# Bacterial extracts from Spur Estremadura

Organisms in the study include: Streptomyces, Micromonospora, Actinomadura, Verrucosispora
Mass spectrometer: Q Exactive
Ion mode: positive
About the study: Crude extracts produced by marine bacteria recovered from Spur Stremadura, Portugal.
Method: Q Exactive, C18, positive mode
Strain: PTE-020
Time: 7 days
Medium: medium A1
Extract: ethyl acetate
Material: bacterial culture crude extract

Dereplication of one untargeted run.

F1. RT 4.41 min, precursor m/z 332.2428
80.050 [3]
81.071 [5] C6H9+
94.066 [3]
96.045 [4] C5H6NO+
98.060 [7] C5H8NO+
98.985 [7]
111.044 [4]
116.071 [7] C5H10NO2+
124.075 [3]
126.055 [10] C6H8NO2+
144.065 [50] C6H10NO3+
160.097 [12] C7H14NO3+
162.076 [100] C6H12NO4+
222.901 [3]
240.912 [6]
267.898 [7]
309.156 [5]
314.232 [16] C17H32NO4+ (loss of H2O)
332.243 [46] precursor
Assignment: C17H34NO5+ fits the precursor and fragments; [M+H]+ of C17H33NO5. Structure not assigned.

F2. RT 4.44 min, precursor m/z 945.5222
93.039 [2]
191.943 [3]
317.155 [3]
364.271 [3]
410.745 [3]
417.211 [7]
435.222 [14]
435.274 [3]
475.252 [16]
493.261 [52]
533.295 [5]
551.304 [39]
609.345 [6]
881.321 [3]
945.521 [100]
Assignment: Not annotated.

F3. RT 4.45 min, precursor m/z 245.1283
98.060 [9] C5H8NO+
108.045 [6] C6H6NO+
109.048 [5]
120.081 [54] C8H10N+
126.055 [5] C6H8NO2+
127.058 [3]
144.081 [9] C10H10N+
145.084 [3]
154.074 [10] C7H10N2O2+•
172.112 [4] C12H14N+ (loss of C2H3NO2)
189.102 [3] C11H13N2O+ (loss of C3H4O)
200.164 [2]
203.118 [5] C12H15N2O+ (loss of C2H2O)
217.133 [11] C13H17N2O+ (loss of CO)
227.119 [2] C14H15N2O+ (loss of H2O)
230.105 [3]
245.128 [100] precursor
Assignment: Composition C14H17N2O2+; not identified further. Likely class: Carboxylic acids and derivatives. (p = 1.00)

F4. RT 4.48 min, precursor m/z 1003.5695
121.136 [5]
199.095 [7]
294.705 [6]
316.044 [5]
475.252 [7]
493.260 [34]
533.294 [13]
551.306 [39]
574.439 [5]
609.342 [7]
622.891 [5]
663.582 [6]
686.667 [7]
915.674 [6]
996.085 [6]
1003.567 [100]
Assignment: Not annotated.

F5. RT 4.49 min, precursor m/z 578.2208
88.076 [19] C4H10NO+
89.060 [16] C4H9O2+
149.023 [61] C8H5O3+
174.055 [6] C10H8NO2+
193.050 [35] C10H9O4+
218.082 [7] C12H12NO3+
236.091 [40] C12H14NO4+
237.077 [5] C12H13O5+
262.109 [5]
280.119 [14] C14H18NO5+
281.102 [12] C14H17O6+
320.732 [3]
324.144 [100] C16H22NO6+
472.160 [20] C24H26NO9+
473.142 [4] C24H25O10+
483.944 [4]
560.211 [63] C28H34NO11+ (loss of H2O)
578.226 [6] precursor
Assignment: C28H36NO12+; most likely C28H35NO12 as [M+H]+. No structure assigned. Likely class: Benzene and substituted derivatives. (p = 0.98)

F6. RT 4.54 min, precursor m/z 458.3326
75.045 [64] C3H7O2+
85.065 [3]
89.060 [5] C4H9O2+
91.039 [6] C3H7O3+
97.065 [18] C6H9O+
99.081 [31] C6H11O+
101.096 [3]
113.060 [29] C6H9O2+
115.076 [74] C6H11O2+
117.091 [39] C6H13O2+
131.070 [5] C6H11O3+
133.086 [100] C6H13O3+
173.117 [63] C9H17O3+
175.133 [10] C9H19O3+
191.128 [50] C9H19O4+
231.159 [7] C12H23O4+
249.169 [28] C12H25O5+
307.211 [17]
365.252 [6] C18H37O7+ (loss of C3H11NO2)
383.264 [10] C18H39O8+ (loss of C3H9NO)
441.306 [57] C21H45O9+ (loss of NH3)
Assignment: C21H48NO9+; most likely C21H44O9 as [M+NH4]+. No structure assigned. Likely class: Organooxygen compounds. (p = 0.99)

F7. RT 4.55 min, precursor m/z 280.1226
196.065 [100] C7H10N5S+ (loss of C5H8O)
245.085 [5] C12H13N4S+ (loss of H2O + NH3)
262.112 [13] C12H16N5S+ (loss of H2O)
280.122 [22] precursor
Assignment: C12H18N5OS+; most likely C12H17N5OS as [M+H]+. No structure assigned. (p = 0.97).
Chance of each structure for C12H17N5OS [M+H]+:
  CSc1nc(NCC=C(C)CO)c2c(ncn2C)n1: 19%
  CSc1nc(NCC=C(C)CO)c2ncn(C)c2n1 (in silico): 6%
  CSc1nc(N(C)CC=C(C)CO)c2[nH]cnc2n1 (in silico): 4%
  none of these: 71%

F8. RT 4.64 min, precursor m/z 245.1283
98.061 [10] C5H8NO+
100.076 [17] C5H10NO+
105.070 [3] C8H9+
118.065 [10] C8H8N+
120.081 [56] C8H10N+
121.076 [3] C7H9N2+
128.071 [55] C6H10NO2+
130.065 [15] C9H8N+
131.049 [2]
144.080 [4] C10H10N+
154.073 [11] C7H10N2O2+•
157.076 [10] C10H9N2+ (loss of C4H8O2)
158.060 [11] C10H8NO+ (loss of C4H9NO)
160.076 [2]
172.112 [4] C12H14N+ (loss of C2H3NO2)
175.086 [23] C10H11N2O+ (loss of C4H6O)
189.102 [7] C11H13N2O+ (loss of C3H4O)
199.123 [4] C13H15N2+ (loss of CH2O2)
217.133 [11] C13H17N2O+ (loss of CO)
227.118 [5] C14H15N2O+ (loss of H2O)
245.128 [100] precursor
Assignment: Composition C14H17N2O2+; not identified further. (p = 1.00)

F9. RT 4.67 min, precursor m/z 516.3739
75.045 [58] C3H7O2+
91.039 [8] C3H7O3+
97.065 [21] C6H9O+
99.081 [29] C6H11O+
101.096 [4]
113.060 [33] C6H9O2+
115.075 [83] C6H11O2+
117.091 [52] C6H13O2+
131.070 [4]
133.086 [100] C6H13O3+
173.117 [71] C9H17O3+
175.133 [11] C9H19O3+
191.128 [60] C9H19O4+
231.159 [8] C12H23O4+
249.169 [30] C12H25O5+
307.211 [17]
365.253 [8]
499.347 [33] C24H51O10+ (loss of NH3)
Assignment: C24H54NO10+; most likely C24H50O10 as [M+NH4]+. No structure assigned. (p = 0.96)

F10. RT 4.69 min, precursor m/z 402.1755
87.044 [100] C4H7O2+
89.060 [19] C4H9O2+
131.070 [21] C6H11O3+
149.023 [64] C8H5O3+
237.075 [6] C12H13O5+
279.086 [8]
Assignment: C18H28NO9+; most likely C18H24O9 as [M+NH4]+. No structure assigned. Likely class: Benzene and substituted derivatives. (p = 1.00).
Chance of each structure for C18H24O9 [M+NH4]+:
  CC(=O)OCCOCCOC(=O)c1ccccc1C(=O)OCCOCCO (in silico): 20%
  none of these: 80%

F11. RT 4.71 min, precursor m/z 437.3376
147.080 [4]
161.096 [17] C11H13O+
175.112 [8] C12H15O+
189.127 [5] C13H17O+
245.190 [4] C17H25O+
290.247 [100] C19H32NO+
392.279 [26] C23H38NO4+ (loss of C2H7N)
Assignment: Formula C25H44N2O4 ([M+H]+), rings plus double bonds: 5. No structure assigned.

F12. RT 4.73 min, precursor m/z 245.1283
100.076 [27] C5H10NO+
118.065 [17] C8H8N+
120.081 [14] C8H10N+
121.076 [4]
128.071 [100] C6H10NO2+
130.065 [22] C9H8N+
157.076 [16] C10H9N2+ (loss of C4H8O2)
158.060 [20] C10H8NO+ (loss of C4H9NO)
175.086 [44] C10H11N2O+ (loss of C4H6O)
199.123 [6] C13H15N2+ (loss of CH2O2)
227.118 [9] C14H15N2O+ (loss of H2O)
245.128 [43] precursor
Assignment: Composition C14H17N2O2+; not identified further. (p = 1.00)
